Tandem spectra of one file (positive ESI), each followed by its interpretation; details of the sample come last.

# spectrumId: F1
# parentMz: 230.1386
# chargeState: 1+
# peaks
44.0506 27 = C2H6N+ (C10H10N4 lost)
58.0649 13 = C3H8N+ (C9H8N4 lost)
62.0621 2
66.0334 5 = C4H4N+ (C8H12N4 lost)
70.0635 2 = C4H8N+ (C8H8N4 lost)
71.0677 25
72.0822 8 = C4H10N+ (C8H6N4 lost)
82.0642 3 = C5H8N+ (C7H8N4 lost)
105.0721 14
107.0593 36 = C6H7N2+ (C6H9N3 lost)
124.0868 41 = C6H10N3+ (C6H6N2 lost)
148.0845 15
149.0807 30 = C7H9N4+ (C5H7N lost)
149.1721 2
172.0849 12
189.1128 23 = C10H13N4+ (C2H3N lost)
203.1037 2
230.1393 100 = precursor
Result: Ion formula C12H16N5+; adduct and structure open. Class: Diazines. (p = 1.00).

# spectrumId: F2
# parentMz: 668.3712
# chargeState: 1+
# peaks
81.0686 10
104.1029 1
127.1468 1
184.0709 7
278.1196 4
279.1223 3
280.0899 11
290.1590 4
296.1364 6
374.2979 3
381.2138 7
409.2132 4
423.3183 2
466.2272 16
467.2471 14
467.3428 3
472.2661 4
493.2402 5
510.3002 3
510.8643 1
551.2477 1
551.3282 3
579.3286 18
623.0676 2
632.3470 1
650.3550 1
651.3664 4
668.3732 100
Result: Unassigned.

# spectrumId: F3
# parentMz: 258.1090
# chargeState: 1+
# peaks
45.0341 1 = C2H5O+
60.0810 4 = C3H10N+ (C5H11O6P lost)
86.0965 13 = C5H12N+ (C3H9O6P lost)
104.1072 100 = C5H14NO+ (C3H7O5P lost)
124.9997 17 = C2H6O4P+ (C6H15NO2 lost)
166.0621 4 = C5H13NO3P+ (C3H8O3 lost)
184.0727 10 = C5H15NO4P+ (C3H6O2 lost)
258.1089 3 = precursor
Result: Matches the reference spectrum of Glycero-3-phosphocholine. Formula C8H20NO6P, ion [M+H]+, structure C[N+](C)(C)CCOP(=O)([O-])OCC(O)CO. Class: Glycerophospholipids.

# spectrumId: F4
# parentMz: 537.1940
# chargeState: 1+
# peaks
86.0948 3
104.1069 26 = C5H14NO+
221.0178 16
280.0909 100 = C8H20NNaO6P+
281.0945 5
361.2097 2
537.1952 10 = precursor
Result: Ion formula C16H40N2NaO12P2+; adduct and structure open. Class: Glycerophospholipids. (p = 0.97).

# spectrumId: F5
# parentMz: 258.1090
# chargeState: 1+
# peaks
60.0811 5 = C3H10N+ (C5H11O6P lost)
86.0966 14 = C5H12N+ (C3H9O6P lost)
104.1072 100 = C5H14NO+ (C3H7O5P lost)
124.9999 17 = C2H6O4P+ (C6H15NO2 lost)
166.0618 3
184.0727 9 = C5H15NO4P+ (C3H6O2 lost)
258.1093 3 = precursor
Result: [M]+ of Glycero-3-phosphocholine (C8H21NO6P); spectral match. C[N+](C)(C)CCOP(=O)(O)OCC(O)CO. (Lipids and lipid-like molecules > Glycerophospholipids).

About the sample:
Organism: Homo sapiens
Instrument: 6545 Q-TOF LC/MS
Study: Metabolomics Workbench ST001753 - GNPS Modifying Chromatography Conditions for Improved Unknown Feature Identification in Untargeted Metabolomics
